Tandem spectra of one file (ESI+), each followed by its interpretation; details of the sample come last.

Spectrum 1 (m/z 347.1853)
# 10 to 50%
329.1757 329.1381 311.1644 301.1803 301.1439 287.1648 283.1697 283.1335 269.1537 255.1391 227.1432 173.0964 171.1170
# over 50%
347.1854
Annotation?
Composition C20H27O5+; not identified further. Elutes at 428 s.
Peaks: 347.1854 C20H27O5+ (precursor); 329.1757 C20H25O4+; 311.1644 C20H23O3+; 301.1803 C19H25O3+; 301.1439 C18H21O4+; 287.1648 C18H23O3+; 283.1697 C19H23O2+; 283.1335 C18H19O3+; 269.1537 C18H21O2+; 255.1391 C17H19O2+; 227.1432 C16H19O+; 173.0964 C12H13O+; 171.1170 C13H15+

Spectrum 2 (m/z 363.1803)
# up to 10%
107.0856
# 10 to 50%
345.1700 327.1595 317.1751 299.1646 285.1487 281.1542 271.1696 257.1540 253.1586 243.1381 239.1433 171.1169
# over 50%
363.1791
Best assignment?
Likely formula C20H26O6 ([M+H]+, ion C20H27O6+). Elutes at 428 s.
Peaks: 363.1791 C20H27O6+ (precursor); 345.1700 C20H25O5+; 327.1595 C20H23O4+; 317.1751 C19H25O4+; 299.1646 C19H23O3+; 285.1487 C18H21O3+; 281.1542 C19H21O2+; 271.1696 C18H23O2+; 257.1540 C17H21O2+; 253.1586 C18H21O+; 243.1381 C16H19O2+; 239.1433 C17H19O+; 171.1169 C13H15+; 107.0856 C8H11+

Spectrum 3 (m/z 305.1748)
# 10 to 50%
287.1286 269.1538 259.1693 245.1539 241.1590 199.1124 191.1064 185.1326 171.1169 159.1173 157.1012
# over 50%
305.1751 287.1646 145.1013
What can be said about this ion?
Composition C18H25O4+; not identified further. Elutes at 430 s.
Peaks: 305.1751 C18H25O4+ (precursor); 287.1646 C18H23O3+; 269.1538 C18H21O2+; 259.1693 C17H23O2+; 245.1539 C16H21O2+; 241.1590 C17H21O+; 199.1124 C14H15O+; 191.1064 C12H15O2+; 185.1326 C14H17+; 171.1169 C13H15+; 159.1173 C12H15+; 157.1012 C12H13+; 145.1013 C11H13+

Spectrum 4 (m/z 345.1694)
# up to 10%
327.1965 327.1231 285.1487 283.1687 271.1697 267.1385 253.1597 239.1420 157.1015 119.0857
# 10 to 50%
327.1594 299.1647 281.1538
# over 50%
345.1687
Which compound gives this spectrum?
Composition C20H25O5+; not identified further. Elutes at 430 s.
Peaks: 345.1687 C20H25O5+ (precursor); 327.1594 C20H23O4+; 299.1647 C19H23O3+; 285.1487 C18H21O3+; 283.1687 C19H23O2+; 281.1538 C19H21O2+; 271.1697 C18H23O2+; 267.1385 C18H19O2+; 253.1597 C18H21O+; 157.1015 C12H13+; 119.0857 C9H11+

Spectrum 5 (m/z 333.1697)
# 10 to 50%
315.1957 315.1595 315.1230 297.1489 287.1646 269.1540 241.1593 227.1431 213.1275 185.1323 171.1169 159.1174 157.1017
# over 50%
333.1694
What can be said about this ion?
Composition C19H25O5+; not identified further. Elutes at 431 s.
Peaks: 333.1694 C19H25O5+ (precursor); 315.1595 C19H23O4+; 297.1489 C19H21O3+; 287.1646 C18H23O3+; 269.1540 C18H21O2+; 241.1593 C17H21O+; 227.1431 C16H19O+; 213.1275 C15H17O+; 185.1323 C14H17+; 171.1169 C13H15+; 159.1174 C12H15+; 157.1017 C12H13+

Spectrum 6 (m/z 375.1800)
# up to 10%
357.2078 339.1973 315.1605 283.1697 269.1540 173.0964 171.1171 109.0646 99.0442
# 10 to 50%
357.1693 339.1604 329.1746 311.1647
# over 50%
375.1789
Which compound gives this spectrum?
Composition C21H27O6+; not identified further. Elutes at 431 s.
Peaks: 375.1789 C21H27O6+ (precursor); 357.1693 C21H25O5+; 329.1746 C20H25O4+; 311.1647 C20H23O3+; 283.1697 C19H23O2+; 269.1540 C18H21O2+; 173.0964 C12H13O+; 171.1171 C13H15+; 109.0646 C7H9O+; 99.0442 C5H7O2+

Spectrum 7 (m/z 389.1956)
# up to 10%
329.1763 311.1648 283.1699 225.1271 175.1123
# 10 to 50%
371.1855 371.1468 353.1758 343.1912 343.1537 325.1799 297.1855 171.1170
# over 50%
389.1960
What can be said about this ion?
Composition C22H29O6+; not identified further. Elutes at 432 s.
Peaks: 389.1960 C22H29O6+ (precursor); 371.1855 C22H27O5+; 353.1758 C22H25O4+; 343.1912 C21H27O4+; 343.1537 C20H23O5+; 325.1799 C21H25O3+; 311.1648 C20H23O3+; 297.1855 C20H25O2+; 283.1699 C19H23O2+; 225.1271 C16H17O+; 175.1123 C12H15O+; 171.1170 C13H15+

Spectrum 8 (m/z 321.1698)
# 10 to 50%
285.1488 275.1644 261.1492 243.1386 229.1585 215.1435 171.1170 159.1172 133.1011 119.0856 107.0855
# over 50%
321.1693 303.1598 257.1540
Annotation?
Likely formula C18H24O5 ([M+H]+, ion C18H25O5+). Elutes at 434 s.
Peaks: 321.1693 C18H25O5+ (precursor); 303.1598 C18H23O4+; 285.1488 C18H21O3+; 275.1644 C17H23O3+; 261.1492 C16H21O3+; 257.1540 C17H21O2+; 243.1386 C16H19O2+; 229.1585 C16H21O+; 215.1435 C15H19O+; 171.1170 C13H15+; 159.1172 C12H15+; 133.1011 C10H13+; 119.0856 C9H11+; 107.0855 C8H11+

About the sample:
Source given for the study: environmental samples
Acquired on: Q Exactive
Study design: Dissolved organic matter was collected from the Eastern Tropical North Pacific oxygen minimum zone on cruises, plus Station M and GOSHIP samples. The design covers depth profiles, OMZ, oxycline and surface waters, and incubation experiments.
Extract: solid phase extraction (PPL), methanol
Material: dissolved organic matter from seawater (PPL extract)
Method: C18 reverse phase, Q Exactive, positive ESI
Dataset: Lab ETNP 2017 and 2018
Keywords: DOM, marine metabolomes
Repository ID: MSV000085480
